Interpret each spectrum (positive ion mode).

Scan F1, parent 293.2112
81.0700   378 (C6H9+) | 83.0492   745 (C5H7O+) | 85.0650   372 (C5H9O+) | 93.0700   1250 (C7H9+) | 95.0858   549 (C7H11+) | 99.0805   444 (C6H11O+) | 101.0599   3044 (C5H9O2+) | 105.0702   483 (C8H9+) | 107.0860   580 (C8H11+) | 109.1012   754 (C8H13+) | 119.0854   2130 (C9H11+) | 121.1014   1444 (C9H13+) | 123.0807   692 (C8H11O+) | 123.1167   425 (C9H15+) | 131.0855   390 (C10H11+) | 133.1015   599 (C10H13+) | 135.0798   395 (C9H11O+) | 135.1170   2075 (C10H15+) | 139.1119   516 (C9H15O+) | 147.1174   1313 (C11H15+) | 151.1116   456 (C10H15O+) | 159.1170   640 (C12H15+) | 163.1119   557 (C11H15O+) | 165.1272   714 (C11H17O+) | 173.1324   1292 (C13H17+) | 175.1481   5112 (C13H19+) | 191.1431   3049 (C13H19O+) | 193.1596   2377 (C13H21O+) | 205.1583   451 (C14H21O+ (loss of C4H8O2)) | 217.1595   494 (C15H21O+ (loss of C3H8O2)) | 219.1382   679 (C14H19O2+ (loss of C4H10O)) | 229.1964   415 | 247.2048   555 (C17H27O+ (loss of CH2O2)) | 257.1906   1479 (C18H25O+ (loss of 2 H2O)) | 275.2005   6768 (C18H27O2+ (loss of H2O)) | 293.2098   10000 (C18H29O3+ (precursor))
Call: Composition C18H29O3+; not identified further. tR 10.0 min.

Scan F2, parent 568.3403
86.0965   2114 (C5H12N+) | 104.1070   8081 (C5H14NO+) | 124.9998   904 (C2H6O4P+) | 184.0734   10000 (C5H15NO4P+) | 550.3372   671 | 568.3385   1583 (C30H51NO7P+ (precursor))
Call: LPC 22:6, C30H50NO7P, [M+H]+; lysophosphatidylcholine by its class-specific fragments. tR 10.0 min.

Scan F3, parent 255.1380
91.0542   1812 (C7H7+) | 95.0494   391 | 103.0540   214 | 105.0335   10000 (C7H5O+) | 109.1013   200 | 115.0543   1583 (C9H7+) | 131.0856   963 (C10H11+) | 135.0803   709 (C9H11O+) | 149.0961   660 (C10H13O+) | 159.0807   2394 (C11H11O+ (loss of C6H8O)) | 163.0755   692 (C10H11O2+ (loss of C7H8)) | 167.0858   506 (C13H11+ (loss of C4H8O2)) | 171.0810   233 | 179.0853   706 (C14H11+ (loss of C3H8O2)) | 181.0640   201 | 181.1017   460 (C14H13+ (loss of C3H6O2)) | 194.1089   1779 (C15H14+•) | 195.1195   240 | 195.1382   1603 | 197.1330   214 | 199.0758   1140 (C13H11O2+ (loss of C4H8)) | 209.1325   4067 (C16H17+ (loss of CH2O2)) | 222.1039   3271 (C16H14O+•) | 227.1430   2474 (C16H19O+ (loss of CO)) | 237.1275   3335 (C17H17O+ (loss of H2O)) | 255.1379   6118 (C17H19O2+ (precursor))
Call: Composition C17H19O2+; not identified further. tR 9.9 min.

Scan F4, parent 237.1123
83.0495   565 (C5H7O+) | 90.9766   239 | 97.0650   247 | 111.0440   2102 (C6H7O2+) | 119.0867   201 | 121.1010   311 | 125.0598   541 (C7H9O2+) | 149.0964   279 | 153.0546   2108 (C8H9O3+ (loss of C5H8O)) | 160.0684   620 | 163.0395   217 | 163.1116   649 (C11H15O+ (loss of C2H2O3)) | 172.9776   241 | 181.0493   967 (C9H9O4+ (loss of C4H8)) | 181.1221   848 (C11H17O2+ (loss of C2O2)) | 191.1066   1627 (C12H15O2+ (loss of CH2O2)) | 209.0600   547 | 209.1173   10000 (C12H17O3+ (loss of CO)) | 219.1010   265 | 237.1127   1863 (C13H17O4+ (precursor))
Call: Composition C13H17O4+; not identified further. tR 10.1 min.

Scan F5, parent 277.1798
81.0699   271 | 87.0441   515 (C4H7O2+) | 93.0700   296 | 95.0855   213 | 105.0334   224 | 107.0854   262 | 109.1012   608 (C8H13+) | 119.0856   612 (C9H11+) | 121.1010   645 (C9H13+) | 123.1169   234 | 125.0594   271 | 125.0958   231 | 133.1014   802 (C10H13+) | 135.1165   825 (C10H15+) | 137.0599   1170 (C8H9O2+) | 141.0544   1019 (C7H9O3+) | 143.0704   262 | 145.1011   253 | 147.1169   10000 (C11H15+) | 149.0963   494 (C10H13O+) | 157.1013   226 | 159.1167   594 (C12H15+) | 169.0867   200 | 171.1161   947 (C13H15+) | 173.1335   210 | 184.1248   251 | 189.1276   204 | 199.1485   1498 (C15H19+ (loss of C2H6O3)) | 201.1632   576 (C15H21+ (loss of C2H4O3)) | 203.1441   286 | 217.1589   301 | 227.1429   268 | 231.1746   301 | 245.1545   1122 (C16H21O2+ (loss of CH4O)) | 259.1700   1189 (C17H23O2+ (loss of H2O)) | 277.1792   1976 (C17H25O3+ (precursor))
Call: Composition C17H25O3+; not identified further. tR 9.9 min.

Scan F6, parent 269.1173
80.9479   673 | 91.0543   745 (C7H7+) | 95.0856   1208 (C7H11+) | 105.0335   10000 (C7H5O+) | 213.0928   1617 | 228.2684   635 | 241.1227   1231 (C16H17O2+ (loss of CO)) | 251.2022   722 | 269.1172   3301 (C17H17O3+ (precursor))
Call: Composition C17H17O3+; not identified further. tR 9.9 min.

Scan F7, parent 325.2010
111.0440   497 (C6H7O2+) | 115.0389   275 | 153.0546   810 (C8H9O3+) | 181.0495   531 (C9H9O4+) | 181.1221   268 | 191.1066   527 (C12H15O2+) | 209.1173   10000 (C12H17O3+) | 219.1017   265 | 237.1122   9282 (C13H17O4+ (loss of C5H12O)) | 251.1276   275 | 269.1382   1975 (C14H21O5+ (loss of C4H8)) | 293.1743   848 (C17H25O4+ (loss of CH4O)) | 325.2010   498 (C18H29O5+ (precursor))
Call: Ion formula probably C18H29O5+. tR 10.1 min.

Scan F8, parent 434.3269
93.0699   720 (C7H9+) | 112.1121   10000 (C7H14N+) | 164.1435   373 | 177.1272   408 (C12H17O+) | 398.3052   897 (C26H40NO2+ (loss of 2 H2O)) | 416.3160   4463 (C26H42NO3+ (loss of H2O)) | 434.3268   9067 (C26H44NO4+ (precursor))
Call: Composition C26H44NO4+; not identified further. Class: Steroids and steroid derivatives. tR 10.1 min.

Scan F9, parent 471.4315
81.0700   317 | 84.0809   3801 (C5H10N+) | 92.8896   289 | 95.0857   553 (C7H11+) | 105.0701   364 | 109.1009   316 | 114.0911   2067 (C6H12NO+) | 119.0850   324 | 121.1008   557 (C9H13+) | 143.1180   9194 (C7H15N2O+) | 161.8876   298 | 171.1169   338 | 182.1553   436 | 195.9303   311 | 207.0641   276 | 211.1493   388 | 211.1808   7368 (C12H23N2O+) | 275.1700   314 | 279.2429   5400 (C17H31N2O+) | 308.0866   296 | 329.2109   291 | 343.1310   328 | 445.2314   311 | 471.4302   10000 (C31H55N2O+ (precursor))
Call: Ion C31H55N2O+, likely [M+H]+ of C31H54N2O; structure open. Class: Prenol lipids. tR 10.1 min.

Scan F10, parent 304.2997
90.9766   301 | 91.0542   4417 (C7H7+) | 212.2373   2450 (C14H30N+ (loss of C7H8)) | 304.2994   10000 (C21H38N+ (precursor))
Call: [M]+ of C21H38N: Benzododecinium, CCCCCCCCCCCC[N+](C)(C)Cc1ccccc1, or an isomer much like it. Class: Benzene and substituted derivatives. tR 10.1 min.
Possible structures for C21H38N [M]+ (probability): Benzododecinium, CCCCCCCCCCCC[N+](C)(C)Cc1ccccc1 (0.97); none of these (0.03)

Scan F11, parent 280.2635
79.0544   1122 (C6H7+) | 81.0700   8662 (C6H9+) | 83.0857   4487 (C6H11+) | 86.0601   867 (C4H8NO+) | 91.0543   1245 (C7H7+) | 93.0699   1935 (C7H9+) | 95.0856   10000 (C7H11+) | 97.0648   1356 (C6H9O+) | 97.1012   3643 (C7H13+) | 100.0758   1681 (C5H10NO+) | 105.0698   1711 (C8H9+) | 107.0856   2142 (C8H11+) | 109.1012   6836 (C8H13+) | 111.0804   821 (C7H11O+) | 114.0914   1820 (C6H12NO+) | 119.0855   2419 (C9H11+) | 121.1011   2991 (C9H13+) | 123.0804   792 (C8H11O+) | 123.1168   3564 (C9H15+) | 128.1071   1130 (C7H14NO+) | 133.1012   3376 (C10H13+) | 135.1169   1747 (C10H15+) | 137.0961   878 (C9H13O+) | 137.1324   1616 (C10H17+) | 147.1168   2683 (C11H15+) | 149.1328   1672 (C11H17+) | 151.1485   1154 (C11H19+) | 161.1325   2006 | 163.1480   1594 (C12H19+) | 165.1640   1294 (C12H21+) | 175.1483   1449 | 179.1798   1427 (C13H23+) | 189.1639   820 | 245.2262   6187 (C18H29+ (loss of H2O + NH3)) | 263.2367   5469 (C18H31O+ (loss of NH3)) | 280.2631   4038 (C18H34NO+ (precursor))
Call: Composition C18H34NO+; not identified further. Class: Fatty Acyls. tR 10.1 min.

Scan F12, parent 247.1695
81.0702   445 (C6H9+) | 83.0860   459 (C6H11+) | 83.9655   293 | 93.0698   496 (C7H9+) | 95.0499   295 (C6H7O+) | 95.0854   299 (C7H11+) | 107.0859   518 (C8H11+) | 109.1013   4707 (C8H13+) | 121.0648   417 (C8H9O+) | 124.0871   2366 | 131.0855   481 (C10H11+) | 147.1172   407 (C11H15+) | 151.0753   4460 (C9H11O2+ (loss of C7H12)) | 159.0802   680 (C11H11O+ (loss of C5H12O)) | 159.1174   438 (C12H15+ (loss of C4H8O2)) | 163.0760   387 (C10H11O2+ (loss of C6H12)) | 165.0911   1870 (C10H13O2+ (loss of C6H10)) | 177.0909   1506 (C11H13O2+ (loss of C5H10)) | 187.1489   637 (C14H19+ (loss of C2H4O2)) | 190.1010   345 | 190.9890   286 | 191.1071   6074 (C12H15O2+ (loss of C4H8)) | 205.1217   2238 (C13H17O2+ (loss of C3H6)) | 229.1956   371 | 232.0371   591 | 247.1692   10000 (C16H23O2+ (precursor))
Call: Composition C16H23O2+; not identified further. tR 9.9 min.

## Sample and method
Source given for the study: environmental samples
MS platform: Q Exactive
Preparation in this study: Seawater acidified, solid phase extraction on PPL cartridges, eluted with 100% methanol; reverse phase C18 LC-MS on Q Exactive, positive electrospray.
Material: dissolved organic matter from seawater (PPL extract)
Extract: solid phase extraction (PPL), methanol
Method: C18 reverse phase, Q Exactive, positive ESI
Project: Lab ETNP 2017 and 2018
